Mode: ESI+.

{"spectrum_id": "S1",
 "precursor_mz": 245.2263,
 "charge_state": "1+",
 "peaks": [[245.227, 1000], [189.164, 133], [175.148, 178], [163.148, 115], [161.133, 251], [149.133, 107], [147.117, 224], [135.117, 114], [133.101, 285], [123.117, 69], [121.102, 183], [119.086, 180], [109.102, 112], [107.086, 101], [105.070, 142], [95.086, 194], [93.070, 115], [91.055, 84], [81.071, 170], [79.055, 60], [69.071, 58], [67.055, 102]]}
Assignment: Ion formula C18H29+; adduct and structure open. Estimated probability 1.00. Eluted at 386 s.
Peak assignments: 245.227: C18H29+ (precursor); 189.164: C14H21+; 175.148: C13H19+; 163.148: C12H19+; 161.133: C12H17+; 149.133: C11H17+; 147.117: C11H15+; 135.117: C10H15+; 133.101: C10H13+; 123.117: C9H15+; 121.102: C9H13+; 119.086: C9H11+; 109.102: C8H13+; 107.086: C8H11+; 105.070: C8H9+; 95.086: C7H11+; 93.070: C7H9+; 91.055: C7H7+; 81.071: C6H9+; 79.055: C6H7+; 69.071: C5H9+; 67.055: C5H7+

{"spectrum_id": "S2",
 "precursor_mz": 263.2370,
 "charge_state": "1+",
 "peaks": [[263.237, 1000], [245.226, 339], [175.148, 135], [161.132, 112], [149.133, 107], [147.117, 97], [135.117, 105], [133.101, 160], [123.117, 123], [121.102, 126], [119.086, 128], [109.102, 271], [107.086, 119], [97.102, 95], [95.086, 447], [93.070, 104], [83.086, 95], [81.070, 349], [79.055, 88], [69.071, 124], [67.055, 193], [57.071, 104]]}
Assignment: Ion formula C18H31O+; adduct and structure open. Class: Fatty Acyls. Estimated probability 1.00. Eluted at 401 s.
Peak assignments: 263.237: C18H31O+ (precursor); 245.226: C18H29+; 175.148: C13H19+; 161.132: C12H17+; 149.133: C11H17+; 147.117: C11H15+; 135.117: C10H15+; 133.101: C10H13+; 123.117: C9H15+; 121.102: C9H13+; 119.086: C9H11+; 109.102: C8H13+; 107.086: C8H11+; 97.102: C7H13+; 95.086: C7H11+; 93.070: C7H9+; 83.086: C6H11+; 81.070: C6H9+; 79.055: C6H7+; 69.071: C5H9+; 67.055: C5H7+; 57.071: C4H9+

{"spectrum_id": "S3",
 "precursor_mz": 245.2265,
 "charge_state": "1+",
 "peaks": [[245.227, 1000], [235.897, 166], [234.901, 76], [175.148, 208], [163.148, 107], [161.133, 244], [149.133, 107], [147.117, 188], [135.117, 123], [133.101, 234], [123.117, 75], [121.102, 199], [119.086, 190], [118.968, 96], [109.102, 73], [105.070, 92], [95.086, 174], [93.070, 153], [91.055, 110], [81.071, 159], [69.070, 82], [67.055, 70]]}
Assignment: Ion formula C18H29+; adduct and structure open. Estimated probability 1.00. Eluted at 432 s.
Peak assignments: 245.227: C18H29+ (precursor); 175.148: C13H19+; 163.148: C12H19+; 161.133: C12H17+; 149.133: C11H17+; 147.117: C11H15+; 135.117: C10H15+; 133.101: C10H13+; 123.117: C9H15+; 121.102: C9H13+; 119.086: C9H11+; 109.102: C8H13+; 105.070: C8H9+; 95.086: C7H11+; 93.070: C7H9+; 91.055: C7H7+; 81.071: C6H9+; 69.070: C5H9+; 67.055: C5H7+
Chance of each structure for C18H30O [M+H-H2O]+: octadeca-7,9,12,15-tetraen-6-ol, CCC=CCC=CCC=CC=CC(O)CCCCC 0.44; octadeca-3,6,10,12-tetraen-9-ol, CCC=CCC=CCC(O)C=CC=CCCCCC 0.06; octadeca-4,6,9,12-tetraen-3-ol, CCCCCC=CCC=CCC=CC=CC(O)CC 0.04; none of these 0.46

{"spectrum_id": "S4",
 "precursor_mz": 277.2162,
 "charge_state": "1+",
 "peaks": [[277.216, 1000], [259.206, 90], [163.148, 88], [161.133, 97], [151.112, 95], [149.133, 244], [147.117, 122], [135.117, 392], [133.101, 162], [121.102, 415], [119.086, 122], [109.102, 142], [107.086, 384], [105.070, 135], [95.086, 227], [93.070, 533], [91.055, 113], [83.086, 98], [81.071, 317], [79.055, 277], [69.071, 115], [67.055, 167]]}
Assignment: Ion formula C18H29O2+; adduct and structure open. Possibly formed in the source. Estimated probability 1.00. Eluted at 328 s.
Peak assignments: 277.216: C18H29O2+ (precursor); 259.206: C18H27O+; 163.148: C12H19+; 161.133: C12H17+; 151.112: C10H15O+; 149.133: C11H17+; 147.117: C11H15+; 135.117: C10H15+; 133.101: C10H13+; 121.102: C9H13+; 119.086: C9H11+; 109.102: C8H13+; 107.086: C8H11+; 105.070: C8H9+; 95.086: C7H11+; 93.070: C7H9+; 91.055: C7H7+; 83.086: C6H11+; 81.071: C6H9+; 79.055: C6H7+; 69.071: C5H9+; 67.055: C5H7+

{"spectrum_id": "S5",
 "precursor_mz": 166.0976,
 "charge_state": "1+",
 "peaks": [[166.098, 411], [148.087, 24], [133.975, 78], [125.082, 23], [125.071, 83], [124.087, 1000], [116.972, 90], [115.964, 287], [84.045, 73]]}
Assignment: Likely formula C8H11N3O ([M+H]+, ion C8H12N3O+). Estimated probability 0.93. Eluted at 426 s.
Peak assignments: 166.098: C8H12N3O+ (precursor); 125.071: C6H9N2O+; 124.087: C6H10N3+; 84.045: C4H6NO+

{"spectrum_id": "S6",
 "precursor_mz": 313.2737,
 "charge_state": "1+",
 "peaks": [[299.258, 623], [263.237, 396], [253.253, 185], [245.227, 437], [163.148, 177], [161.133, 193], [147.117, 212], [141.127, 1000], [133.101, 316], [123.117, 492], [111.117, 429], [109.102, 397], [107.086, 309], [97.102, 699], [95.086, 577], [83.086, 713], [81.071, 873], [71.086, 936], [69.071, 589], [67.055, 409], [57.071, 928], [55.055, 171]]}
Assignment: Ion formula C19H37O3+; adduct and structure open. Class: Fatty Acyls. Estimated probability 1.00. Eluted at 399 s.
Peak assignments: 299.258: C18H35O3+; 263.237: C18H31O+; 253.253: C17H33O+; 245.227: C18H29+; 163.148: C12H19+; 161.133: C12H17+; 147.117: C11H15+; 141.127: C9H17O+; 133.101: C10H13+; 123.117: C9H15+; 111.117: C8H15+; 109.102: C8H13+; 107.086: C8H11+; 97.102: C7H13+; 95.086: C7H11+; 83.086: C6H11+; 81.071: C6H9+; 71.086: C5H11+; 69.071: C5H9+; 67.055: C5H7+; 57.071: C4H9+; 55.055: C4H7+

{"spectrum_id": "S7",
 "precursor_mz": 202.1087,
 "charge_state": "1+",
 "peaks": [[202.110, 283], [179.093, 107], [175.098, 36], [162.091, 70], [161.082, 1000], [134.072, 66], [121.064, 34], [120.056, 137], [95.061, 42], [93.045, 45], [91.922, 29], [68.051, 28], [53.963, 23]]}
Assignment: Ion formula C10H12N5+; adduct and structure open. Estimated probability 0.99. Eluted at 460 s.
Peak assignments: 202.110: C10H12N5+ (precursor); 161.082: C8H9N4+; 134.072: C7H8N3+; 120.056: C6H6N3+; 95.061: C5H7N2+; 93.045: C5H5N2+

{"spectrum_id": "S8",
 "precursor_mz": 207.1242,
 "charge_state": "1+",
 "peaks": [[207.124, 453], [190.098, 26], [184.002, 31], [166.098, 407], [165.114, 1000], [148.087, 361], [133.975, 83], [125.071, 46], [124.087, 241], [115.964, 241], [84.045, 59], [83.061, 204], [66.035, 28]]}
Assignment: Ion formula C10H15N4O+; adduct and structure open. Estimated probability 0.95. Eluted at 452 s.
Peak assignments: 207.124: C10H15N4O+ (precursor); 166.098: C8H12N3O+; 165.114: C8H13N4+; 148.087: C8H10N3+; 125.071: C6H9N2O+; 124.087: C6H10N3+; 84.045: C4H6NO+; 83.061: C4H7N2+

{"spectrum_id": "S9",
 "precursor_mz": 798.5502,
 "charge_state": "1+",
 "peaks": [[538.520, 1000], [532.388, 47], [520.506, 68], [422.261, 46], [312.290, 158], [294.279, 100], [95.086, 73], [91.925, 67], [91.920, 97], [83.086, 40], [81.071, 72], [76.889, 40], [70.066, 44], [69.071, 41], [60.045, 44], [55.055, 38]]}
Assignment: Likely formula C40H80NO12P ([M+H]+, ion C40H81NO12P+). Estimated probability 0.94. Eluted at 381 s.
Peak assignments: 538.520: C34H68NO3+; 532.388: C28H54NO8+; 312.290: C19H38NO2+; 294.279: C19H36NO+; 95.086: C7H11+; 83.086: C6H11+; 81.071: C6H9+; 70.066: C4H8N+; 69.071: C5H9+; 60.045: C2H6NO+

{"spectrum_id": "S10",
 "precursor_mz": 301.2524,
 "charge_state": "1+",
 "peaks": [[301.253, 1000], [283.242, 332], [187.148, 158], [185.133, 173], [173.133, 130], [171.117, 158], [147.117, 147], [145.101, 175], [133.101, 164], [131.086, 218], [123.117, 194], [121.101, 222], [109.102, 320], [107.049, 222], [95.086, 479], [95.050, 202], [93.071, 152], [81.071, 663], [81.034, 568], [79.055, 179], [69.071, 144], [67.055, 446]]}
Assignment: Ion formula C21H33O+; adduct and structure open. Estimated probability 0.99. Eluted at 351 s.
Peak assignments: 301.253: C21H33O+ (precursor); 283.242: C21H31+; 187.148: C14H19+; 185.133: C14H17+; 173.133: C13H17+; 171.117: C13H15+; 147.117: C11H15+; 145.101: C11H13+; 133.101: C10H13+; 131.086: C10H11+; 123.117: C9H15+; 121.101: C9H13+; 109.102: C8H13+; 107.049: C7H7O+; 95.086: C7H11+; 95.050: C6H7O+; 93.071: C7H9+; 81.071: C6H9+; 81.034: C5H5O+; 79.055: C6H7+; 69.071: C5H9+; 67.055: C5H7+
Chance of each structure: 2-[(1E,8Z,11Z)-heptadeca-1,8,11-trienyl]furan, CCCCCC=CCC=CCCCCCC=Cc1ccco1 as [M+H]+ 0.44; 1,4-Epoxy-16-hydroxyheneicos-1,3,12,14-tetraene, CCCCCC(O)C=CC=CCCCCCCCc1ccco1 as [M+H-H2O]+ 0.09; none of these 0.47

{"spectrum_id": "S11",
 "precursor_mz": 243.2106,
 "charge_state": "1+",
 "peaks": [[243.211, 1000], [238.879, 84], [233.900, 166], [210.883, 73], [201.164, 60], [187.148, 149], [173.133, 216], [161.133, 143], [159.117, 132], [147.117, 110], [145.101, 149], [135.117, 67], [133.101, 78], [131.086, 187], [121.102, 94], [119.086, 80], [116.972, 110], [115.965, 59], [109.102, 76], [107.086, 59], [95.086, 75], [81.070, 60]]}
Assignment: Ion formula C18H27+; adduct and structure open. This ion alone may not settle the call. Estimated probability 0.98. Eluted at 414 s.
Peak assignments: 243.211: C18H27+ (precursor); 201.164: C15H21+; 187.148: C14H19+; 173.133: C13H17+; 161.133: C12H17+; 159.117: C12H15+; 147.117: C11H15+; 145.101: C11H13+; 135.117: C10H15+; 133.101: C10H13+; 131.086: C10H11+; 121.102: C9H13+; 119.086: C9H11+; 109.102: C8H13+; 107.086: C8H11+; 95.086: C7H11+; 81.070: C6H9+

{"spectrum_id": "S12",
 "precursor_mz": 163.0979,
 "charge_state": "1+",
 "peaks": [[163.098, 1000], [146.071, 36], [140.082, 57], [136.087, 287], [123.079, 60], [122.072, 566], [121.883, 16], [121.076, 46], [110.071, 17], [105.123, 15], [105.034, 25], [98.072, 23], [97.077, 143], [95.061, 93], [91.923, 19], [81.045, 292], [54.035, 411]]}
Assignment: Ion formula C8H11N4+; adduct and structure open. Estimated probability 1.00. Eluted at 470 s.
Peak assignments: 163.098: C8H11N4+ (precursor); 146.071: C8H8N3+; 136.087: C7H10N3+; 123.079: C6H9N3+•; 122.072: C6H8N3+; 121.076: C7H9N2+; 98.072: C4H8N3+; 97.077: C5H9N2+; 95.061: C5H7N2+; 81.045: C4H5N2+; 54.035: C3H4N+

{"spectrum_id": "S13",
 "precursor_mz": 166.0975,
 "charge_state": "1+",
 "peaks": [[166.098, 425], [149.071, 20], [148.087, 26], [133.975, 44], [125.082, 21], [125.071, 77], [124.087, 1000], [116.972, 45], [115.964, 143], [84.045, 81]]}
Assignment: Ion formula C8H12N3O+; adduct and structure open. Estimated probability 1.00. Eluted at 441 s.
Peak assignments: 166.098: C8H12N3O+ (precursor); 125.071: C6H9N2O+; 124.087: C6H10N3+; 84.045: C4H6NO+

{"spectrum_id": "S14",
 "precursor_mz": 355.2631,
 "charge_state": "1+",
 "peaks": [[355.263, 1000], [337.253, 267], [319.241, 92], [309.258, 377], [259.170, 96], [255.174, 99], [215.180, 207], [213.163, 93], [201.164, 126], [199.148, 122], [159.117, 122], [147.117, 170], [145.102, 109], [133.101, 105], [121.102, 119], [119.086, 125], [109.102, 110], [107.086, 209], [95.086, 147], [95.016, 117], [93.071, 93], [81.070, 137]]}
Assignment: Ion formula C24H35O2+; adduct and structure open. Class: Steroids and steroid derivatives. Estimated probability 1.00. Eluted at 353 s.
Peak assignments: 355.263: C24H35O2+ (precursor); 337.253: C24H33O+; 309.258: C23H33+; 259.170: C17H23O2+; 255.174: C18H23O+; 215.180: C16H23+; 201.164: C15H21+; 199.148: C15H19+; 159.117: C12H15+; 147.117: C11H15+; 145.102: C11H13+; 133.101: C10H13+; 121.102: C9H13+; 119.086: C9H11+; 109.102: C8H13+; 107.086: C8H11+; 95.086: C7H11+; 93.071: C7H9+; 81.070: C6H9+

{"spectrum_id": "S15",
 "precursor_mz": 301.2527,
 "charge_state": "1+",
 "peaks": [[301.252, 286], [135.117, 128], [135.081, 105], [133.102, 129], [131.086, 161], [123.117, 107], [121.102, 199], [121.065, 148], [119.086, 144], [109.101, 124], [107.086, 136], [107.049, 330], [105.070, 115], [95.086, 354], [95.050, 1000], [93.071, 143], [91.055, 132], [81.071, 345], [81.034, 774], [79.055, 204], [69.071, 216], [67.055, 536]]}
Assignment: Ion formula C21H33O+; adduct and structure open. Estimated probability 0.99. Eluted at 380 s.
Peak assignments: 301.252: C21H33O+ (precursor); 135.117: C10H15+; 135.081: C9H11O+; 133.102: C10H13+; 131.086: C10H11+; 123.117: C9H15+; 121.102: C9H13+; 121.065: C8H9O+; 119.086: C9H11+; 109.101: C8H13+; 107.086: C8H11+; 107.049: C7H7O+; 105.070: C8H9+; 95.086: C7H11+; 95.050: C6H7O+; 93.071: C7H9+; 91.055: C7H7+; 81.071: C6H9+; 81.034: C5H5O+; 79.055: C6H7+; 69.071: C5H9+; 67.055: C5H7+
Chance of each structure: 2-[(1E,8Z,11Z)-heptadeca-1,8,11-trienyl]furan, CCCCCC=CCC=CCCCCCC=Cc1ccco1 as [M+H]+ 0.44; 1,4-Epoxy-16-hydroxyheneicos-1,3,12,14-tetraene, CCCCCC(O)C=CC=CCCCCCCCc1ccco1 as [M+H-H2O]+ 0.09; none of these 0.47

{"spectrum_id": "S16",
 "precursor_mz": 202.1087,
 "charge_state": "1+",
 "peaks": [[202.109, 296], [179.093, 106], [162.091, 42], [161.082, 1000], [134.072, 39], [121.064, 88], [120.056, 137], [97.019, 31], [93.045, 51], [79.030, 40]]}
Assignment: Ion formula C10H12N5+; adduct and structure open. Estimated probability 0.99. Eluted at 491 s.
Peak assignments: 202.109: C10H12N5+ (precursor); 161.082: C8H9N4+; 120.056: C6H6N3+; 93.045: C5H5N2+; 79.030: C4H3N2+

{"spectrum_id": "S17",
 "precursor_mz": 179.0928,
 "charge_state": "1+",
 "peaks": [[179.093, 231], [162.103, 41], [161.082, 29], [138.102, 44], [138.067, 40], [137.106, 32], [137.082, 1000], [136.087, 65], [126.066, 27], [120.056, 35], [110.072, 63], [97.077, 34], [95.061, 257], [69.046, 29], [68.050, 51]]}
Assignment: Ion formula C8H11N4O+; adduct and structure open. Estimated probability 1.00. Eluted at 460 s.
Peak assignments: 179.093: C8H11N4O+ (precursor); 138.067: C6H8N3O+; 137.082: C6H9N4+; 136.087: C7H10N3+; 110.072: C5H8N3+; 95.061: C5H7N2+; 68.050: C4H6N+

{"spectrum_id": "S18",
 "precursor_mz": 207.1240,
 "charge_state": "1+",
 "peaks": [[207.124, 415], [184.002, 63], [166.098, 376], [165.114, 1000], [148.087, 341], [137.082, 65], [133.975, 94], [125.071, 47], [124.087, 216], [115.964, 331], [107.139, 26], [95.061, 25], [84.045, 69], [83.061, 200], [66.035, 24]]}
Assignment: Ion formula C10H15N4O+; adduct and structure open. Estimated probability 0.95. Eluted at 483 s.
Peak assignments: 207.124: C10H15N4O+ (precursor); 166.098: C8H12N3O+; 165.114: C8H13N4+; 148.087: C8H10N3+; 137.082: C6H9N4+; 125.071: C6H9N2O+; 124.087: C6H10N3+; 84.045: C4H6NO+; 83.061: C4H7N2+

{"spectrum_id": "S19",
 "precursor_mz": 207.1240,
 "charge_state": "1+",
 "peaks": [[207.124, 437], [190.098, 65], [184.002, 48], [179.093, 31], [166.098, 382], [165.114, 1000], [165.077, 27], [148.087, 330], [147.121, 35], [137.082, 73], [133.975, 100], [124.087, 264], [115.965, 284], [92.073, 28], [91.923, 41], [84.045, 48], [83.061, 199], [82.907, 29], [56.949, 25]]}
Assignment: Ion formula C10H15N4O+; adduct and structure open. Estimated probability 0.95. Eluted at 499 s.
Peak assignments: 207.124: C10H15N4O+ (precursor); 190.098: C10H12N3O+; 166.098: C8H12N3O+; 165.114: C8H13N4+; 148.087: C8H10N3+; 137.082: C6H9N4+; 124.087: C6H10N3+; 84.045: C4H6NO+; 83.061: C4H7N2+

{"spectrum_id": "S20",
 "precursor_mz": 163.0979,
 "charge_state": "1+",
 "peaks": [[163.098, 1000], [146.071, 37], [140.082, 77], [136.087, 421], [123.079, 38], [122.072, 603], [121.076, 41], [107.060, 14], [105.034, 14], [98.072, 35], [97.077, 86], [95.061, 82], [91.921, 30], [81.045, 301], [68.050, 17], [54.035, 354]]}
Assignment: Ion formula C8H11N4+; adduct and structure open. Estimated probability 1.00. Eluted at 501 s.
Peak assignments: 163.098: C8H11N4+ (precursor); 146.071: C8H8N3+; 136.087: C7H10N3+; 122.072: C6H8N3+; 121.076: C7H9N2+; 98.072: C4H8N3+; 97.077: C5H9N2+; 95.061: C5H7N2+; 81.045: C4H5N2+; 54.035: C3H4N+

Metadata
Sample origin: Homo sapiens
Acquired on: Q Exactive
Sample: treatment: anti-inflammatory diet; method: C18 reverse phase, ESI positive, Q Exactive; clinical group: rheumatoid arthritis; material: feces; extract: methanol-water (1:1); time: visit T3
Data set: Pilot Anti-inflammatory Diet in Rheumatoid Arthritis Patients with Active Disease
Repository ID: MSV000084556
